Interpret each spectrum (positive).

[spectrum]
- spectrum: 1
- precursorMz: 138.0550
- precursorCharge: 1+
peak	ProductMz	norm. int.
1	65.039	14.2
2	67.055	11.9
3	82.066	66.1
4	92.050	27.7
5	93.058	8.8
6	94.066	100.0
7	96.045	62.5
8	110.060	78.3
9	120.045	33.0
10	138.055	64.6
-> Ion formula C7H8NO2+; adduct and structure open. Class: Pyridines and derivatives. Retention time: 3.1 min.
Peaks:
65.039: C5H5+ (loss of C2H3NO2)
67.055: C5H7+ (loss of C2HNO2)
82.066: C5H8N+ (loss of C2O2)
92.050: C6H6N+ (loss of CH2O2)
94.066: C6H8N+ (loss of CO2)
96.045: C5H6NO+ (loss of C2H2O)
110.060: C6H8NO+ (loss of CO)
120.045: C7H6NO+ (loss of H2O)
138.055: precursor

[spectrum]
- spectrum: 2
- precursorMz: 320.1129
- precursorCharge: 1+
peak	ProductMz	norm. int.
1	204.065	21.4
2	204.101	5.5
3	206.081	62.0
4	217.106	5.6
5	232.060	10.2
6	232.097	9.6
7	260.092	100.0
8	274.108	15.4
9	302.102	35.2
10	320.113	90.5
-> C16H18NO6+; most likely C16H17NO6 as [M+H]+. No structure assigned. Retention time: 3.0 min.
Peaks:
204.065: C11H10NO3+ (loss of C5H8O3)
206.081: C11H12NO3+ (loss of C5H6O3)
232.060: C12H10NO4+ (loss of C4H8O2)
232.097: C13H14NO3+ (loss of C3H4O3)
260.092: C14H14NO4+ (loss of C2H4O2)
274.108: C15H16NO4+ (loss of CH2O2)
302.102: C16H16NO5+ (loss of H2O)
320.113: precursor

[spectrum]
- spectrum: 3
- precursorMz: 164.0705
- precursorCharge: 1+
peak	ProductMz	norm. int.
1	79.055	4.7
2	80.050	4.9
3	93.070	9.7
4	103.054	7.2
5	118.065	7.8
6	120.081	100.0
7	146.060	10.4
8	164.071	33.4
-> C9H10NO2+; most likely C9H9NO2 as [M+H]+. No structure assigned. Retention time: 3.1 min.
Peaks:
79.055: C6H7+ (loss of C3H3NO2)
80.050: C5H6N+ (loss of C4H4O2)
93.070: C7H9+ (loss of C2HNO2)
103.054: C8H7+ (loss of CH3NO2)
118.065: C8H8N+ (loss of CH2O2)
120.081: C8H10N+ (loss of CO2)
146.060: C9H8NO+ (loss of H2O)
164.071: precursor

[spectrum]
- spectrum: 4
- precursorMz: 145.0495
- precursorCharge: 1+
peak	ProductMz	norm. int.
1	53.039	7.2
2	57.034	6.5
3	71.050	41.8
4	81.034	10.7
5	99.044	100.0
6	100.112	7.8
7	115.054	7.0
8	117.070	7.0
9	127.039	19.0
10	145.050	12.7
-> Ion formula C6H9O4+; adduct and structure open. May be an in-source fragment. Retention time: 3.1 min.
Peaks:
53.039: C4H5+ (loss of C2H4O4)
57.034: C3H5O+ (loss of C3H4O3)
71.050: C4H7O+ (loss of C2H2O3)
81.034: C5H5O+ (loss of CH2O2 + H2O)
99.044: C5H7O2+ (loss of CH2O2)
127.039: C6H7O3+ (loss of H2O)
145.050: precursor

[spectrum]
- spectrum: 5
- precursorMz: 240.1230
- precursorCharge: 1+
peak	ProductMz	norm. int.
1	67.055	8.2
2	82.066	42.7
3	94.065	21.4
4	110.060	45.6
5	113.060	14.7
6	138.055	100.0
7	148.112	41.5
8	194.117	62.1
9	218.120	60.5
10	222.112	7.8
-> C12H18NO4+; most likely C12H17NO4 as [M+H]+. No structure assigned. Retention time: 3.1 min.
Peaks:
67.055: C5H7+ (loss of C7H11NO4)
82.066: C5H8N+ (loss of C7H10O4)
94.065: C6H8N+ (loss of C6H10O4)
110.060: C6H8NO+ (loss of C6H10O3)
113.060: C6H9O2+ (loss of C6H9NO2)
138.055: C7H8NO2+ (loss of C5H10O2)
148.112: C10H14N+ (loss of C2H4O4)
194.117: C11H16NO2+ (loss of CH2O2)

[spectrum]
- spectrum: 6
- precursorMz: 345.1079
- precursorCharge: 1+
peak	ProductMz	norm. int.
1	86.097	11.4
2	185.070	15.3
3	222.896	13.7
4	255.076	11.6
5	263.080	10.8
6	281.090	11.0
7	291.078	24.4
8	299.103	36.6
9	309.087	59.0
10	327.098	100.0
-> C17H17N2O6+; most likely C17H16N2O6 as [M+H]+. No structure assigned. Retention time: 3.0 min.
Possible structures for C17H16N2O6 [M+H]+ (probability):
O=C(O)c1cc2c([nH]c3ccccc32)c(C(=O)CC(O)C(O)CO)n1 (in silico), p=0.11
O=Cc1cc2c([nH]c3ccccc32)c(C(=O)C(O)C(O)C(O)CO)n1 (in silico), p=0.03
other, p=0.86
Peaks:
255.076: C14H11N2O3+ (loss of C3H6O3)
263.080: C13H13NO5+•
281.090: C13H15NO6+•
291.078: C17H11N2O3+ (loss of 3 H2O)
299.103: C16H15N2O4+ (loss of CH2O2)
309.087: C17H13N2O4+ (loss of 2 H2O)
327.098: C17H15N2O5+ (loss of H2O)

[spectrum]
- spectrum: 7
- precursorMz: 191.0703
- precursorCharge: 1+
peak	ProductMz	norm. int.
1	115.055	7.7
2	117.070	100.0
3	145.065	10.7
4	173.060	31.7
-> Ion formula C11H11O3+; adduct and structure open. Retention time: 3.0 min.
Peaks:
115.055: C9H7+ (loss of C2H4O3)
117.070: C9H9+ (loss of C2H2O3)
145.065: C10H9O+ (loss of CH2O2)
173.060: C11H9O2+ (loss of H2O)

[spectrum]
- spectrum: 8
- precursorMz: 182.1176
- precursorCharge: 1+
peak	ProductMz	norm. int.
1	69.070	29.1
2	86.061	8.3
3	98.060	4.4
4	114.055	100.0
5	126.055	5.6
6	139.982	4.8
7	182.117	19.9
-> Ion formula C10H16NO2+; adduct and structure open. Retention time: 3.1 min.
Peaks:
69.070: C5H9+ (loss of C5H7NO2)
86.061: C4H8NO+ (loss of C6H8O)
98.060: C5H8NO+ (loss of C5H8O)
114.055: C5H8NO2+ (loss of C5H8)
126.055: C6H8NO2+ (loss of C4H8)
182.117: precursor

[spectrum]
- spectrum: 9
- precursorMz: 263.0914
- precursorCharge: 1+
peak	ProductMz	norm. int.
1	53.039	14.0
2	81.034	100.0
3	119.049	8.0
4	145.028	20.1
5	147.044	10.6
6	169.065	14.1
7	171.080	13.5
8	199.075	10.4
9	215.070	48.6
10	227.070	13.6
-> Ion formula C14H15O5+; adduct and structure open. Retention time: 3.0 min.
Peaks:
53.039: C4H5+
81.034: C5H5O+ (loss of C9H10O4)
119.049: C8H7O+ (loss of C6H8O4)
145.028: C9H5O2+ (loss of C5H10O3)
147.044: C9H7O2+ (loss of C5H8O3)
169.065: C12H9O+ (loss of C2H6O4)
171.080: C12H11O+ (loss of C2H4O4)
199.075: C13H11O2+ (loss of CH2O2 + H2O)
215.070: C13H11O3+ (loss of CH4O2)
227.070: C14H11O3+ (loss of 2 H2O)

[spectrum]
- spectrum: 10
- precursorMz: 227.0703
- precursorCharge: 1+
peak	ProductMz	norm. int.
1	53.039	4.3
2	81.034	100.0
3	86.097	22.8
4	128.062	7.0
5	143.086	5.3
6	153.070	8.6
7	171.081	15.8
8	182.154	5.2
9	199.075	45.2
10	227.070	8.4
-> Level 4: C14H11O3+. Retention time: 3.0 min.
Peaks:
53.039: C4H5+ (loss of C10H6O3)
81.034: C5H5O+ (loss of C9H6O2)
143.086: C11H11+ (loss of C3O3)
153.070: C12H9+ (loss of C2H2O3)
171.081: C12H11O+ (loss of C2O2)
199.075: C13H11O2+ (loss of CO)
227.070: precursor

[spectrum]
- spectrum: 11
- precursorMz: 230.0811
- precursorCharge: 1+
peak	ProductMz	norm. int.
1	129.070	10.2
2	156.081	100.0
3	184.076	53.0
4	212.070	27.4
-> Ion C13H12NO3+; neutral C13H11NO3, RDBE 9; structure open. Retention time: 3.1 min.
Peaks:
129.070: C10H9+ (loss of C3H3NO3)
156.081: C11H10N+ (loss of C2H2O3)
184.076: C12H10NO+ (loss of CH2O2)
212.070: C13H10NO2+ (loss of H2O)

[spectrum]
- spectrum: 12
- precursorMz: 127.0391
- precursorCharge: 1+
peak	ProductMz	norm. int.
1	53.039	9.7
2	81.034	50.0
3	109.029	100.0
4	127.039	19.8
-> Ion formula C6H7O3+; adduct and structure open. Retention time: 3.1 min.
Peaks:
53.039: C4H5+ (loss of C2H2O3)
81.034: C5H5O+ (loss of CH2O2)
109.029: C6H5O2+ (loss of H2O)
127.039: precursor

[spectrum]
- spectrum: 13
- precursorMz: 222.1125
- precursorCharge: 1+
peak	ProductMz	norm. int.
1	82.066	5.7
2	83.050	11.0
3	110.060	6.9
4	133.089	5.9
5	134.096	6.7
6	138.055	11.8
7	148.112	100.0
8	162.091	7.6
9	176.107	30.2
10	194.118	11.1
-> C12H16NO3+; most likely C12H15NO3 as [M+H]+. No structure assigned. Retention time: 3.0 min.
Possible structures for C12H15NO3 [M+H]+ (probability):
CCC(C)C1C(=O)OCc2ccc(C=O)n21, p=0.15
CC(C)CC1C(=O)OCc2ccc(C=O)n21, p=0.12
Cc1ccc(C=O)n1C1C(=O)OC(C)C1C (in silico), p=0.03
other, p=0.70
Peaks:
82.066: C5H8N+ (loss of C7H8O3)
83.050: C5H7O+ (loss of C7H9NO2)
110.060: C6H8NO+ (loss of C6H8O2)
134.096: C9H12N+ (loss of C3H4O3)
138.055: C7H8NO2+ (loss of C5H8O)
148.112: C10H14N+ (loss of C2H2O3)
162.091: C10H12NO+ (loss of C2H4O2)
176.107: C11H14NO+ (loss of CH2O2)
194.118: C11H16NO2+ (loss of CO)

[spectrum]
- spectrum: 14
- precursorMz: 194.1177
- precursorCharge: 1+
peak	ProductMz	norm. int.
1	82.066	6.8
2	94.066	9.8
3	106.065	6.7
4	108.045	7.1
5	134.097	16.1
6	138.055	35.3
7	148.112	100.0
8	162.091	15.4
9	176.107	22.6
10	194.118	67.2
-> Ion formula C11H16NO2+; adduct and structure open. Retention time: 3.0 min.
Peaks:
82.066: C5H8N+ (loss of C6H8O2)
94.066: C6H8N+ (loss of C5H8O2)
106.065: C7H8N+ (loss of C4H8O2)
108.045: C6H6NO+ (loss of C5H10O)
134.097: C9H12N+ (loss of C2H4O2)
138.055: C7H8NO2+ (loss of C4H8)
148.112: C10H14N+ (loss of CH2O2)
162.091: C10H12NO+ (loss of CH4O)
176.107: C11H14NO+ (loss of H2O)
194.118: precursor

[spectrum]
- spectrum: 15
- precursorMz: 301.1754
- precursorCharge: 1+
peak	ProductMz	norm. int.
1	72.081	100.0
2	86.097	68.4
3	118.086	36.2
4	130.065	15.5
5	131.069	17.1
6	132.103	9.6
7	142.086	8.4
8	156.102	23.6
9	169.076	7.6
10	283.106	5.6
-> C14H25N2O5+; most likely C14H24N2O5 as [M+H]+. No structure assigned. Class: Carboxylic acids and derivatives. Retention time: 3.1 min.
Peaks:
72.081: C4H10N+
86.097: C5H12N+
118.086: C5H12NO2+ (loss of C9H13NO3)
130.065: C9H8N+ (loss of C5H17NO5)
132.103: C6H14NO2+ (loss of C8H11NO3)
142.086: C7H12NO2+ (loss of C7H13NO3)
156.102: C8H14NO2+ (loss of C6H11NO3)
169.076: C11H9N2+ (loss of C3H16O5)

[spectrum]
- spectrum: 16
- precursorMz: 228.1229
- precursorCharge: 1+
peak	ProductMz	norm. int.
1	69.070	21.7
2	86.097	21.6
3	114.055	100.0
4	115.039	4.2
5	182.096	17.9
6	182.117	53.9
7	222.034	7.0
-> Ion formula C11H18NO4+; adduct and structure open. Class: Carboxylic acids and derivatives. Retention time: 3.1 min.
Possible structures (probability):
CCC(C)C(C(=O)O)N1C(=O)CC(C)C1=O as [M+H]+, p=0.06
CCC(C)C(NC(=O)C(C)CC(=O)O)C(=O)O as [M+H-H2O]+ (in silico), p=0.04
other, p=0.90
Peaks:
69.070: C5H9+ (loss of C6H9NO4)
86.097: C5H12N+ (loss of C6H6O4)
114.055: C5H8NO2+ (loss of C6H10O2)
115.039: C5H7O3+ (loss of C6H11NO)
182.117: C10H16NO2+ (loss of CH2O2)

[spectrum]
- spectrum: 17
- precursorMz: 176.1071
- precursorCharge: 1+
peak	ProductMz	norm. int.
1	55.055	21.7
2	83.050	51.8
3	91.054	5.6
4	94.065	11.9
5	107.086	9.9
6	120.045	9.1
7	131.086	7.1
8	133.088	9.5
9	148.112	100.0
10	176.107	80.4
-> Ion formula C11H14NO+; adduct and structure open. Retention time: 3.0 min.
Peaks:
55.055: C4H7+ (loss of C7H7NO)
83.050: C5H7O+ (loss of C6H7N)
91.054: C7H7+ (loss of C4H7NO)
94.065: C6H8N+ (loss of C5H6O)
107.086: C8H11+ (loss of C3H3NO)
120.045: C7H6NO+ (loss of C4H8)
131.086: C10H11+ (loss of CH3NO)
148.112: C10H14N+ (loss of CO)
176.107: precursor

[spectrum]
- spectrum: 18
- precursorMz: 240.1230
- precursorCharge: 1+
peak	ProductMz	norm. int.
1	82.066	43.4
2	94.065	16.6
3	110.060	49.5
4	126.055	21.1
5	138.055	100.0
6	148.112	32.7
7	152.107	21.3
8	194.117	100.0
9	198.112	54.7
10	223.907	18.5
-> Ion formula C12H18NO4+; adduct and structure open. Retention time: 3.2 min.
Peaks:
82.066: C5H8N+ (loss of C7H10O4)
94.065: C6H8N+ (loss of C6H10O4)
110.060: C6H8NO+ (loss of C6H10O3)
126.055: C6H8NO2+ (loss of C6H10O2)
138.055: C7H8NO2+ (loss of C5H10O2)
148.112: C10H14N+ (loss of C2H4O4)
152.107: C9H14NO+ (loss of C3H4O3)
194.117: C11H16NO2+ (loss of CH2O2)
198.112: C10H16NO3+ (loss of C2H2O)

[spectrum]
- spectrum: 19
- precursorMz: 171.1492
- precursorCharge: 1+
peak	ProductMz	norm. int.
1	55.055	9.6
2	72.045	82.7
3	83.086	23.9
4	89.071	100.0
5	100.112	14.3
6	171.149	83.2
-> C9H19N2O+; most likely C9H18N2O as [M+H]+. No structure assigned. Retention time: 3.1 min.
Possible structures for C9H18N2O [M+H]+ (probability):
3-Cyclohexyl-1,1-dimethylurea, CN(C)C(=O)NC1CCCCC1, p=0.28
other, p=0.72
Peaks:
55.055: C4H7+ (loss of C5H12N2O)
72.045: C3H6NO+ (loss of C6H13N)
83.086: C6H11+ (loss of C3H8N2O)
89.071: C3H9N2O+ (loss of C6H10)
100.112: C6H14N+ (loss of C3H5NO)
171.149: precursor

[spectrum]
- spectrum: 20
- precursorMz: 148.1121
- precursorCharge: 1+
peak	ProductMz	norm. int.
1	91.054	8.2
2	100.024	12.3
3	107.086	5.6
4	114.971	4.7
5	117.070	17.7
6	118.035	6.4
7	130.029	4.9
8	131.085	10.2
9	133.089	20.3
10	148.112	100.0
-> Ion formula C10H14N+; adduct and structure open. Retention time: 3.0 min.
Possible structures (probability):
Ephedrine, CNC(C)C(O)c1ccccc1 as [M+H-H2O]+, p=0.27
N-methyl-2-phenylpropan-1-imine, CN=CC(C)c1ccccc1 as [M+H]+, p=0.03
other, p=0.70
Peaks:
91.054: C7H7+ (loss of C3H7N)
107.086: C8H11+ (loss of C2H3N)
117.070: C9H9+ (loss of CH5N)
131.085: C10H11+ (loss of NH3)
148.112: precursor

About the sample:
The study covers: Botrytis cinerea, Bacillus subtilis
Mass spectrometer: Q Exactive HF
Method: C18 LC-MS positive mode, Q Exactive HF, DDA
Dataset: Botrytis-Bacillus - Interaction
Tags: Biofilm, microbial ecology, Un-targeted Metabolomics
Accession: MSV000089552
